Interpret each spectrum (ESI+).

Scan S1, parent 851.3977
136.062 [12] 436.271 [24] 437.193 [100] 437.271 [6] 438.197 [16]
Unassigned. RT = 347 s

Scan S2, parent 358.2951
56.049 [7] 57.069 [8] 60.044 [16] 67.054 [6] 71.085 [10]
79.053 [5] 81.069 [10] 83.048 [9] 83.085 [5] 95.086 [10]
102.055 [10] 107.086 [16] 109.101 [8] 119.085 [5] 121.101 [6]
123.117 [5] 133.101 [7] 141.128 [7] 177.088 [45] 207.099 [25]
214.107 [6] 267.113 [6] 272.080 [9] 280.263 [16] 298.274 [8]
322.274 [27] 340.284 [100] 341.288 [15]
Composition C20H40NO4+; not identified further. RT = 347 s.
Peak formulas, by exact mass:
- 56.049: C3H6N+
- 57.069: C4H9+
- 60.044: C2H6NO+
- 67.054: C5H7+
- 71.085: C5H11+
- 79.053: C6H7+
- 81.069: C6H9+
- 83.048: C5H7O+
- 83.085: C6H11+
- 95.086: C7H11+
- 102.055: C4H8NO2+
- 107.086: C8H11+
- 109.101: C8H13+
- 119.085: C9H11+
- 123.117: C9H15+
- 133.101: C10H13+
- 141.128: C9H17O+
- 280.263: C18H34NO+ (C2H6O3 lost)
- 298.274: C18H36NO2+ (C2H4O2 lost)
- 322.274: C20H36NO2+ (2 H2O lost)
- 340.284: C20H38NO3+ (H2O lost)

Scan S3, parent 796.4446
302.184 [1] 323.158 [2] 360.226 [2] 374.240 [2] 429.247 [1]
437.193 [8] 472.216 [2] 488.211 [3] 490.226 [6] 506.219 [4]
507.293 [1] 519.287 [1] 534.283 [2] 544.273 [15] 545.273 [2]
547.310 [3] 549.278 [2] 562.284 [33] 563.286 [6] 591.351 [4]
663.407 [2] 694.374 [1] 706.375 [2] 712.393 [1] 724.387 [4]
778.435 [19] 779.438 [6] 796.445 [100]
Unassigned. RT = 348 s

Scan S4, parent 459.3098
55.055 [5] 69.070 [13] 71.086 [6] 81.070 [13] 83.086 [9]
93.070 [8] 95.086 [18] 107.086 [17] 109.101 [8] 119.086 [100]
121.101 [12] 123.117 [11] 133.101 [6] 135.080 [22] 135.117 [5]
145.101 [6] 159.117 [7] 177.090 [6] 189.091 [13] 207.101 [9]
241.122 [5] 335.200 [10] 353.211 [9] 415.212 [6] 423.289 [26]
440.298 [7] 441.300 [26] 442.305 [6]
Best ion formula, uncertain: C28H43O5+. RT = 348 s.
Peak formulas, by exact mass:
- 55.055: C4H7+
- 69.070: C5H9+
- 71.086: C5H11+
- 81.070: C6H9+
- 83.086: C6H11+
- 93.070: C7H9+
- 95.086: C7H11+
- 107.086: C8H11+
- 109.101: C8H13+
- 119.086: C9H11+
- 123.117: C9H15+
- 133.101: C10H13+
- 135.080: C9H11O+
- 135.117: C10H15+
- 145.101: C11H13+
- 159.117: C12H15+
- 189.091: C12H13O2+
- 207.101: C12H15O3+
- 241.122: C16H17O2+
- 423.289: C28H39O3+ (2 H2O lost)
- 441.300: C28H41O4+ (H2O lost)

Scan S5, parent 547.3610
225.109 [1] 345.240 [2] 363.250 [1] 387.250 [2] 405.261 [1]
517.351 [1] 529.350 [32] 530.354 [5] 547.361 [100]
Composition C30H52NaO7+; not identified further. Likely class: Prenol lipids. RT = 348 s.
Peak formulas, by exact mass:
- 345.240: C20H34NaO3+
- 387.250: C22H36NaO4+
- 529.350: C30H50NaO6+ (H2O lost)
- 547.361: C30H52NaO7+ (precursor)

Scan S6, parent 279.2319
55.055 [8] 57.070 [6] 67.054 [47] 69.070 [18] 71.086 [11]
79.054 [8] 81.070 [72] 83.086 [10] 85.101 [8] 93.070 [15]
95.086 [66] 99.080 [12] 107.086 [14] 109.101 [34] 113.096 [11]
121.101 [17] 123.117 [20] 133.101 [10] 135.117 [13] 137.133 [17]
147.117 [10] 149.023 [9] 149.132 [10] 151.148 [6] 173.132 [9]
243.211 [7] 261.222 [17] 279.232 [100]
Composition C18H31O2+; not identified further. RT = 351 s.
Peak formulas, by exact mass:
- 55.055: C4H7+
- 57.070: C4H9+
- 67.054: C5H7+
- 69.070: C5H9+
- 71.086: C5H11+
- 79.054: C6H7+
- 81.070: C6H9+
- 83.086: C6H11+
- 85.101: C6H13+
- 93.070: C7H9+
- 95.086: C7H11+
- 99.080: C6H11O+
- 107.086: C8H11+
- 109.101: C8H13+
- 113.096: C7H13O+
- 123.117: C9H15+
- 133.101: C10H13+
- 135.117: C10H15+
- 137.133: C10H17+
- 147.117: C11H15+
- 149.132: C11H17+
- 151.148: C11H19+
- 243.211: C18H27+ (2 H2O lost)
- 261.222: C18H29O+ (H2O lost)
- 279.232: C18H31O2+ (precursor)

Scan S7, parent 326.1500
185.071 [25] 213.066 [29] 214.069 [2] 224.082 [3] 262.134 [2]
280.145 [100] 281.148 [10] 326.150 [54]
Likely formula C18H19N3O3 ([M+H]+, ion C18H20N3O3+). RT = 351 s.
Peak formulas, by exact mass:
- 185.071: C11H9N2O+
- 213.066: C12H9N2O2+
- 280.145: C17H18N3O+ (CH2O2 lost)
- 326.150: C18H20N3O3+ (precursor)
Candidates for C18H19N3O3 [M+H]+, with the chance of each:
- 0.05 CCC(C)C(NC(=O)c1cc2c(cn1)[nH]c1ccccc12)C(=O)O
- 0.04 CC(C)CC(NC(=O)c1nccc2c1[nH]c1ccccc12)C(=O)O (in silico)
- 0.03 CC(C)CC(NC(=O)c1cc2c(cn1)[nH]c1ccccc12)C(=O)O
- 0.88 something else

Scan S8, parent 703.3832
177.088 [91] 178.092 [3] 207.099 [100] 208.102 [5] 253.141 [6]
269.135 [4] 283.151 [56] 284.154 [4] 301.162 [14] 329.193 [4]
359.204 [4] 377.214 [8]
No confident match or formula. RT = 352 s

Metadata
Sample origin: Alternaria
Instrument: Q Exactive
Sample: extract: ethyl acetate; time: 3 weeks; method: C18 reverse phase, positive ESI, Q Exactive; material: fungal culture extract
Dataset: Chemical and Genetic Fungal Diversity
Keywords: LCMS, ALTERNARIA
